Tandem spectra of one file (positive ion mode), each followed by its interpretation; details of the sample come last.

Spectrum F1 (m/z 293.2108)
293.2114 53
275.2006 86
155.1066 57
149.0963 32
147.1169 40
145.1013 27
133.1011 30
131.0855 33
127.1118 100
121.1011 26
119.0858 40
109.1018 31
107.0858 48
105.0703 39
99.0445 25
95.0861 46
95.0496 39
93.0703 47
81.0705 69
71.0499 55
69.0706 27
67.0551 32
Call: Composition C18H29O3+; not identified further. Class: Fatty Acyls. Confidence 1.00. Retention time: 227 s.
Annotated peaks: m/z 67.0551 C5H7+ | m/z 69.0706 C5H9+ | m/z 71.0499 C4H7O+ | m/z 81.0705 C6H9+ | m/z 93.0703 C7H9+ | m/z 95.0496 C6H7O+ | m/z 95.0861 C7H11+ | m/z 99.0445 C5H7O2+ | m/z 105.0703 C8H9+ | m/z 107.0858 C8H11+ | m/z 109.1018 C8H13+ | m/z 119.0858 C9H11+ | m/z 121.1011 C9H13+ | m/z 127.1118 C8H15O+ | m/z 131.0855 C10H11+ | m/z 133.1011 C10H13+ | m/z 145.1013 C11H13+ | m/z 147.1169 C11H15+ | m/z 149.0963 C10H13O+ | m/z 155.1066 C9H15O2+ | m/z 275.2006 C18H27O2+ (loss of H2O) | m/z 293.2114 C18H29O3+ precursor

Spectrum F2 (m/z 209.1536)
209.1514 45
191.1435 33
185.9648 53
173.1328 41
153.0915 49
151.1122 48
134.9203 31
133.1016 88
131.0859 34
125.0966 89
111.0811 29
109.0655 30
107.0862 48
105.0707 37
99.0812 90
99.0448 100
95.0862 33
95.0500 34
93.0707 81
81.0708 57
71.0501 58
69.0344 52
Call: Composition C13H21O2+; not identified further. Confidence 1.00. Retention time: 228 s.
Annotated peaks: m/z 69.0344 C4H5O+ | m/z 71.0501 C4H7O+ | m/z 81.0708 C6H9+ | m/z 93.0707 C7H9+ | m/z 95.0500 C6H7O+ | m/z 95.0862 C7H11+ | m/z 99.0448 C5H7O2+ | m/z 99.0812 C6H11O+ | m/z 105.0707 C8H9+ | m/z 107.0862 C8H11+ | m/z 109.0655 C7H9O+ | m/z 111.0811 C7H11O+ (loss of C6H10O) | m/z 125.0966 C8H13O+ (loss of C5H8O) | m/z 131.0859 C10H11+ (loss of C3H10O2) | m/z 133.1016 C10H13+ (loss of C3H8O2) | m/z 151.1122 C10H15O+ (loss of C3H6O) | m/z 153.0915 C9H13O2+ (loss of C4H8) | m/z 173.1328 C13H17+ (loss of 2 H2O) | m/z 191.1435 C13H19O+ (loss of H2O)

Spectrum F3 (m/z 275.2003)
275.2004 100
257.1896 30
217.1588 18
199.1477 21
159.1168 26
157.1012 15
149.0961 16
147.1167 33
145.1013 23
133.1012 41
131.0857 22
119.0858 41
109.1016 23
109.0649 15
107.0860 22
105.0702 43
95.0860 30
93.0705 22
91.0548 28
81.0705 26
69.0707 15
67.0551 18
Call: Composition C18H27O2+; not identified further. Class: Fatty Acyls. Confidence 1.00. Retention time: 229 s.
Annotated peaks: m/z 67.0551 C5H7+ | m/z 69.0707 C5H9+ | m/z 81.0705 C6H9+ | m/z 91.0548 C7H7+ | m/z 93.0705 C7H9+ | m/z 95.0860 C7H11+ | m/z 105.0702 C8H9+ | m/z 107.0860 C8H11+ | m/z 109.0649 C7H9O+ | m/z 109.1016 C8H13+ | m/z 119.0858 C9H11+ | m/z 131.0857 C10H11+ | m/z 133.1012 C10H13+ | m/z 145.1013 C11H13+ | m/z 147.1167 C11H15+ | m/z 149.0961 C10H13O+ | m/z 157.1012 C12H13+ | m/z 159.1168 C12H15+ | m/z 217.1588 C15H21O+ (loss of C3H6O) | m/z 275.2004 C18H27O2+ precursor

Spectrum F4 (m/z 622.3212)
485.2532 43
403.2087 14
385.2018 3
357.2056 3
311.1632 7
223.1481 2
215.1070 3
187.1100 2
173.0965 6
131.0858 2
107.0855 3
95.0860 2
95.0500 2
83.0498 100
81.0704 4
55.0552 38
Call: Ion C32H48NO11+, likely [M+NH4]+ of C32H44O11; structure open. Class: Prenol lipids. Confidence 0.98. Retention time: 232 s.
Annotated peaks: m/z 55.0552 C4H7+ | m/z 83.0498 C5H7O+ | m/z 173.0965 C12H13O+ | m/z 485.2532 C28H37O7+

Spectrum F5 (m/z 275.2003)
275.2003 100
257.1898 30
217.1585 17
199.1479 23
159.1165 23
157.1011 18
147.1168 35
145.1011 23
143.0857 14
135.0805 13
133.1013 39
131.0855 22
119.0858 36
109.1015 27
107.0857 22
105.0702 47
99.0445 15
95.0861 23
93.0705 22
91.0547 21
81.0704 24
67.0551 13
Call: Composition C18H27O2+; not identified further. Class: Fatty Acyls. Confidence 1.00. Retention time: 233 s.
Annotated peaks: m/z 67.0551 C5H7+ | m/z 81.0704 C6H9+ | m/z 91.0547 C7H7+ | m/z 93.0705 C7H9+ | m/z 95.0861 C7H11+ | m/z 99.0445 C5H7O2+ | m/z 105.0702 C8H9+ | m/z 107.0857 C8H11+ | m/z 109.1015 C8H13+ | m/z 119.0858 C9H11+ | m/z 131.0855 C10H11+ | m/z 133.1013 C10H13+ | m/z 135.0805 C9H11O+ | m/z 143.0857 C11H11+ | m/z 145.1011 C11H13+ | m/z 147.1168 C11H15+ | m/z 157.1011 C12H13+ | m/z 159.1165 C12H15+ | m/z 199.1479 C15H19+ (loss of C3H8O2) | m/z 217.1585 C15H21O+ (loss of C3H6O) | m/z 257.1898 C18H25O+ (loss of H2O) | m/z 275.2003 C18H27O2+ precursor

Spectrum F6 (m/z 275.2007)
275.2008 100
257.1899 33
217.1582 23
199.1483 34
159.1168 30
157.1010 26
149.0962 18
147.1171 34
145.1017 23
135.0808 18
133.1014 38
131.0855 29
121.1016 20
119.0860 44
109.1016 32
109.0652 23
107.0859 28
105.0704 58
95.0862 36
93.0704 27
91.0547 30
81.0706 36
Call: Composition C18H27O2+; not identified further. Class: Fatty Acyls. Confidence 1.00. Retention time: 235 s.
Annotated peaks: m/z 81.0706 C6H9+ | m/z 91.0547 C7H7+ | m/z 93.0704 C7H9+ | m/z 95.0862 C7H11+ | m/z 105.0704 C8H9+ | m/z 107.0859 C8H11+ | m/z 109.0652 C7H9O+ | m/z 109.1016 C8H13+ | m/z 119.0860 C9H11+ | m/z 121.1016 C9H13+ | m/z 131.0855 C10H11+ | m/z 133.1014 C10H13+ | m/z 135.0808 C9H11O+ | m/z 145.1017 C11H13+ | m/z 147.1171 C11H15+ | m/z 149.0962 C10H13O+ | m/z 157.1010 C12H13+ | m/z 159.1168 C12H15+ | m/z 199.1483 C15H19+ (loss of C3H8O2) | m/z 257.1899 C18H25O+ (loss of H2O) | m/z 275.2008 C18H27O2+ precursor

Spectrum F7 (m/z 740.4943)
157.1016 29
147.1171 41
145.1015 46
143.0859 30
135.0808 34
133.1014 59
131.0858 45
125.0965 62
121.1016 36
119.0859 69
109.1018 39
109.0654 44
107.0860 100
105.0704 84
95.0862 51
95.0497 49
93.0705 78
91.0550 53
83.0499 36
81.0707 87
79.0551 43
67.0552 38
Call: Level 3: related to the [M+NH4]+ ion of a known compound, CC1(C)CCC2(C(=O)OC3OC(CO)C(O)C(O)C3O)CCC3(C)C(=CCC4C5(C)CC(O)C(O)C(C)(C)C5C(O)CC43C)C2C1O, with +C4H8 (+56.0626 Da). That gives C40H66O11 ([M+NH4]+). The scaffold is a hypothesis. Retention time: 236 s.
Annotated peaks: m/z 67.0552 C5H7+ | m/z 79.0551 C6H7+ | m/z 81.0707 C6H9+ | m/z 91.0550 C7H7+ | m/z 93.0705 C7H9+ | m/z 95.0862 C7H11+ | m/z 105.0704 C8H9+ | m/z 107.0860 C8H11+ | m/z 109.1018 C8H13+ | m/z 119.0859 C9H11+ | m/z 121.1016 C9H13+ | m/z 125.0965 C8H13O+ | m/z 131.0858 C10H11+ | m/z 133.1014 C10H13+ | m/z 135.0808 C9H11O+ | m/z 143.0859 C11H11+ | m/z 145.1015 C11H13+ | m/z 147.1171 C11H15+ | m/z 157.1016 C12H13+

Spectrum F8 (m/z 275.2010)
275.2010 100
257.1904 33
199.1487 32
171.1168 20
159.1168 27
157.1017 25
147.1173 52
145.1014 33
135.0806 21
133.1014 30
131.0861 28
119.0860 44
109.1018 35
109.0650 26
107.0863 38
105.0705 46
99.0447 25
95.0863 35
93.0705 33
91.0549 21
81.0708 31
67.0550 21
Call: Composition C18H27O2+; not identified further. Class: Fatty Acyls. Confidence 1.00. Retention time: 238 s.
Annotated peaks: m/z 67.0550 C5H7+ | m/z 81.0708 C6H9+ | m/z 91.0549 C7H7+ | m/z 93.0705 C7H9+ | m/z 95.0863 C7H11+ | m/z 99.0447 C5H7O2+ | m/z 105.0705 C8H9+ | m/z 107.0863 C8H11+ | m/z 109.0650 C7H9O+ | m/z 109.1018 C8H13+ | m/z 119.0860 C9H11+ | m/z 131.0861 C10H11+ | m/z 133.1014 C10H13+ | m/z 135.0806 C9H11O+ | m/z 145.1014 C11H13+ | m/z 147.1173 C11H15+ | m/z 157.1017 C12H13+ | m/z 159.1168 C12H15+ | m/z 171.1168 C13H15+ | m/z 199.1487 C15H19+ (loss of C3H8O2) | m/z 257.1904 C18H25O+ (loss of H2O) | m/z 275.2010 C18H27O2+ precursor

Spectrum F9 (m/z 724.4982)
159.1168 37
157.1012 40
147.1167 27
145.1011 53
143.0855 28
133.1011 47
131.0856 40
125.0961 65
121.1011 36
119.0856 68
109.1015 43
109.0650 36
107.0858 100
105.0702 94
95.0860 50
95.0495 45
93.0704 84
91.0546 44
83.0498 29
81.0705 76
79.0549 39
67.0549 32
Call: Ion C40H70NO10+, likely [M+NH4]+ of C40H66O10; structure open. Confidence 0.81. Retention time: 240 s.
Annotated peaks: m/z 67.0549 C5H7+ | m/z 79.0549 C6H7+ | m/z 81.0705 C6H9+ | m/z 83.0498 C5H7O+ | m/z 91.0546 C7H7+ | m/z 93.0704 C7H9+ | m/z 95.0495 C6H7O+ | m/z 95.0860 C7H11+ | m/z 105.0702 C8H9+ | m/z 107.0858 C8H11+ | m/z 109.0650 C7H9O+ | m/z 109.1015 C8H13+ | m/z 119.0856 C9H11+ | m/z 121.1011 C9H13+ | m/z 125.0961 C8H13O+ | m/z 131.0856 C10H11+ | m/z 133.1011 C10H13+ | m/z 143.0855 C11H11+ | m/z 145.1011 C11H13+ | m/z 147.1167 C11H15+ | m/z 157.1012 C12H13+ | m/z 159.1168 C12H15+

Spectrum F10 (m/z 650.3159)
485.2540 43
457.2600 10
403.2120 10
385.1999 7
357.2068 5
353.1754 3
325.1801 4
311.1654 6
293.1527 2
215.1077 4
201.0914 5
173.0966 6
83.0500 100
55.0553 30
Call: Ion C33H48NO12+, likely [M+NH4]+ of C33H44O12; structure open. Confidence 0.98. Retention time: 241 s.
Annotated peaks: m/z 55.0553 C4H7+ | m/z 83.0500 C5H7O+ | m/z 173.0966 C12H13O+ | m/z 201.0914 C13H13O2+ | m/z 215.1077 C14H15O2+ | m/z 311.1654 C20H23O3+ | m/z 357.2068 C22H29O4+ | m/z 403.2120 C23H31O6+ | m/z 457.2600 C27H37O6+ | m/z 485.2540 C28H37O7+

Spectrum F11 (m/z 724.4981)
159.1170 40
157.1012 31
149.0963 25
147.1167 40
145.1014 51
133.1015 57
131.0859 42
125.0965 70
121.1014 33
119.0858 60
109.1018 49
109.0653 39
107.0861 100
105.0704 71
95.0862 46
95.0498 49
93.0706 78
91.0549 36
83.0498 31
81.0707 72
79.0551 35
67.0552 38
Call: Ion C40H70NO10+, likely [M+NH4]+ of C40H66O10; structure open. Confidence 0.81. Retention time: 242 s.
Annotated peaks: m/z 67.0552 C5H7+ | m/z 79.0551 C6H7+ | m/z 81.0707 C6H9+ | m/z 83.0498 C5H7O+ | m/z 91.0549 C7H7+ | m/z 93.0706 C7H9+ | m/z 95.0498 C6H7O+ | m/z 95.0862 C7H11+ | m/z 105.0704 C8H9+ | m/z 107.0861 C8H11+ | m/z 109.0653 C7H9O+ | m/z 109.1018 C8H13+ | m/z 119.0858 C9H11+ | m/z 121.1014 C9H13+ | m/z 125.0965 C8H13O+ | m/z 131.0859 C10H11+ | m/z 133.1015 C10H13+ | m/z 145.1014 C11H13+ | m/z 147.1167 C11H15+ | m/z 149.0963 C10H13O+ | m/z 157.1012 C12H13+ | m/z 159.1170 C12H15+

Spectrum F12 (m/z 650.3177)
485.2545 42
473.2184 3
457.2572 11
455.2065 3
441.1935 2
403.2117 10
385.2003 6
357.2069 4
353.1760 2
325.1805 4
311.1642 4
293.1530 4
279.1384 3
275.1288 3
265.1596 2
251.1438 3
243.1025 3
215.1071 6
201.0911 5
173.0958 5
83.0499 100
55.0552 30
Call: Ion C33H48NO12+, likely [M+NH4]+ of C33H44O12; structure open. Confidence 0.98. Retention time: 243 s.
Annotated peaks: m/z 55.0552 C4H7+ | m/z 83.0499 C5H7O+ | m/z 173.0958 C12H13O+ | m/z 201.0911 C13H13O2+ | m/z 215.1071 C14H15O2+ | m/z 311.1642 C20H23O3+ | m/z 403.2117 C23H31O6+ | m/z 485.2545 C28H37O7+

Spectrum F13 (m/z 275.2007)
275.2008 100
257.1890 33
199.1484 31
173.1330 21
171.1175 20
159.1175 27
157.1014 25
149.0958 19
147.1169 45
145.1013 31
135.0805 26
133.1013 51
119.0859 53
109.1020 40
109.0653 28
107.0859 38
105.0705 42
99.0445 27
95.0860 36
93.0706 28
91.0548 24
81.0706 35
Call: Composition C18H27O2+; not identified further. Class: Fatty Acyls. Confidence 1.00. Retention time: 243 s.
Annotated peaks: m/z 81.0706 C6H9+ | m/z 91.0548 C7H7+ | m/z 93.0706 C7H9+ | m/z 95.0860 C7H11+ | m/z 99.0445 C5H7O2+ | m/z 105.0705 C8H9+ | m/z 107.0859 C8H11+ | m/z 109.0653 C7H9O+ | m/z 109.1020 C8H13+ | m/z 119.0859 C9H11+ | m/z 133.1013 C10H13+ | m/z 135.0805 C9H11O+ | m/z 145.1013 C11H13+ | m/z 147.1169 C11H15+ | m/z 149.0958 C10H13O+ | m/z 157.1014 C12H13+ | m/z 159.1175 C12H15+ | m/z 171.1175 C13H15+ | m/z 173.1330 C13H17+ | m/z 199.1484 C15H19+ (loss of C3H8O2) | m/z 275.2008 C18H27O2+ precursor

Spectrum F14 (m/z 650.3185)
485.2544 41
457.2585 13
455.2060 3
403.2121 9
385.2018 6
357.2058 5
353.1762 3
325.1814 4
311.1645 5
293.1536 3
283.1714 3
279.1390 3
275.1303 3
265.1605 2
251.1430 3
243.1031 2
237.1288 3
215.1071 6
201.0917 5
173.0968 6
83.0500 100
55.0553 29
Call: Ion C33H48NO12+, likely [M+NH4]+ of C33H44O12; structure open. Confidence 0.98. Retention time: 245 s.
Annotated peaks: m/z 55.0553 C4H7+ | m/z 83.0500 C5H7O+ | m/z 173.0968 C12H13O+ | m/z 201.0917 C13H13O2+ | m/z 215.1071 C14H15O2+ | m/z 311.1645 C20H23O3+ | m/z 357.2058 C22H29O4+ | m/z 385.2018 C23H29O5+ | m/z 403.2121 C23H31O6+ | m/z 457.2585 C27H37O6+ | m/z 485.2544 C28H37O7+

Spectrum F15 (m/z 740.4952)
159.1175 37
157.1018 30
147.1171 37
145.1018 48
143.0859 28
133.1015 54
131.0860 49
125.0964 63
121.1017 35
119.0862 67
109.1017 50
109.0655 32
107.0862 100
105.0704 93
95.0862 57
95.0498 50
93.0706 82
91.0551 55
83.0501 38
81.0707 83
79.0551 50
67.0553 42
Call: Level 3: related to the [M+NH4]+ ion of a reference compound, CC1(C)CCC2(C(=O)OC3OC(CO)C(O)C(O)C3O)CCC3(C)C(=CCC4C5(C)CC(O)C(O)C(C)(C)C5C(O)CC43C)C2C1O, with +C4H8 (+56.0626 Da). Formula C40H66O11, [M+NH4]+. The formula is firmer than the structure. Retention time: 246 s.
Annotated peaks: m/z 67.0553 C5H7+ | m/z 79.0551 C6H7+ | m/z 81.0707 C6H9+ | m/z 91.0551 C7H7+ | m/z 93.0706 C7H9+ | m/z 95.0862 C7H11+ | m/z 105.0704 C8H9+ | m/z 107.0862 C8H11+ | m/z 109.1017 C8H13+ | m/z 119.0862 C9H11+ | m/z 121.1017 C9H13+ | m/z 125.0964 C8H13O+ | m/z 131.0860 C10H11+ | m/z 133.1015 C10H13+ | m/z 143.0859 C11H11+ | m/z 145.1018 C11H13+ | m/z 147.1171 C11H15+ | m/z 157.1018 C12H13+ | m/z 159.1175 C12H15+

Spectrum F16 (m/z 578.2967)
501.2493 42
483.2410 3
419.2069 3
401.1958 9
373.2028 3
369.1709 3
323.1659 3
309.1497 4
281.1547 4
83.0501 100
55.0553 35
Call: Ion C30H44NO10+, likely [M+NH4]+ of C30H40O10; structure open. Confidence 0.99. Retention time: 247 s.
Annotated peaks: m/z 55.0553 C4H7+ | m/z 83.0501 C5H7O+ | m/z 401.1958 C23H29O6+ | m/z 501.2493 C28H37O8+ (loss of C2H7NO2)

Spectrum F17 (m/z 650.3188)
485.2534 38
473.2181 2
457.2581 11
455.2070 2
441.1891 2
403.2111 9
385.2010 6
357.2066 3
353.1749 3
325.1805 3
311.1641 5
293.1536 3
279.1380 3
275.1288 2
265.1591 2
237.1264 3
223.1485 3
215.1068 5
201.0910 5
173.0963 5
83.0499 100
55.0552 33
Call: Ion C33H48NO12+, likely [M+NH4]+ of C33H44O12; structure open. Confidence 0.98. Retention time: 248 s.
Annotated peaks: m/z 55.0552 C4H7+ | m/z 83.0499 C5H7O+ | m/z 173.0963 C12H13O+ | m/z 201.0910 C13H13O2+ | m/z 215.1068 C14H15O2+ | m/z 311.1641 C20H23O3+ | m/z 385.2010 C23H29O5+ | m/z 403.2111 C23H31O6+ | m/z 457.2581 C27H37O6+ | m/z 485.2534 C28H37O7+

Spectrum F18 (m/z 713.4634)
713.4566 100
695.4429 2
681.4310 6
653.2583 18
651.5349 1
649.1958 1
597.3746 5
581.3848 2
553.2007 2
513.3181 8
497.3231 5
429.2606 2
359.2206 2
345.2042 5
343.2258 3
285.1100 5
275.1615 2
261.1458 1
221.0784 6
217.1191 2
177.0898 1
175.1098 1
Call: Unassigned. Retention time: 249 s.

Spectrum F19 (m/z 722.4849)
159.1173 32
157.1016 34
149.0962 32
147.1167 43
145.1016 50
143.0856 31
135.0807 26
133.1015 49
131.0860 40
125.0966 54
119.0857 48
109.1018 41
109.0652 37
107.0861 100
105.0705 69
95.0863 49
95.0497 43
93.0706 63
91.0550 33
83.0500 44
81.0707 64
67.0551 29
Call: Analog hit: Momordicoside L | CC(CC=CC(C)(C)O)C1CCC2(C)C3C(OC4OC(CO)C(O)C(O)C4O)C=C4C(CCC(O)C4(C)C)C3(C=O)CCC12C | [M+NH4]+ | delta +70.0419 | +C4H6O. Ion C40H68NO10+, neutral C40H64O10. The link is tentative. Retention time: 249 s.
Annotated peaks: m/z 67.0551 C5H7+ | m/z 81.0707 C6H9+ | m/z 91.0550 C7H7+ | m/z 93.0706 C7H9+ | m/z 95.0863 C7H11+ | m/z 105.0705 C8H9+ | m/z 107.0861 C8H11+ | m/z 109.1018 C8H13+ | m/z 119.0857 C9H11+ | m/z 125.0966 C8H13O+ | m/z 131.0860 C10H11+ | m/z 133.1015 C10H13+ | m/z 143.0856 C11H11+ | m/z 145.1016 C11H13+ | m/z 147.1167 C11H15+ | m/z 149.0962 C10H13O+ | m/z 157.1016 C12H13+ | m/z 159.1173 C12H15+

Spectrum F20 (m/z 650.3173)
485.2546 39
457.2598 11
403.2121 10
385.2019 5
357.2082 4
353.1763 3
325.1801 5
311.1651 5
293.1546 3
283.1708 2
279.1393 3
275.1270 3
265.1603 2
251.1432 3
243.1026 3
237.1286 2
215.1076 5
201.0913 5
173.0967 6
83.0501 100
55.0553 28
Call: Ion C33H48NO12+, likely [M+NH4]+ of C33H44O12; structure open. Confidence 0.98. Retention time: 250 s.
Annotated peaks: m/z 55.0553 C4H7+ | m/z 83.0501 C5H7O+ | m/z 173.0967 C12H13O+ | m/z 201.0913 C13H13O2+ | m/z 215.1076 C14H15O2+ | m/z 311.1651 C20H23O3+ | m/z 325.1801 C21H25O3+ | m/z 357.2082 C22H29O4+ | m/z 385.2019 C23H29O5+ | m/z 403.2121 C23H31O6+ | m/z 457.2598 C27H37O6+ | m/z 485.2546 C28H37O7+

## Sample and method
Sample origin: Astrotrichilia valiandra
Instrument: Q Exactive
Study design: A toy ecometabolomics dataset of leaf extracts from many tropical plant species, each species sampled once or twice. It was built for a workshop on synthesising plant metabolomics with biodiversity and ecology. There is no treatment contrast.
Sample: extract: ethyl acetate (100%); method: Q Exactive, reverse phase C18, ESI positive; material: leaves
Title: sdiv ecometabolomics toydataset
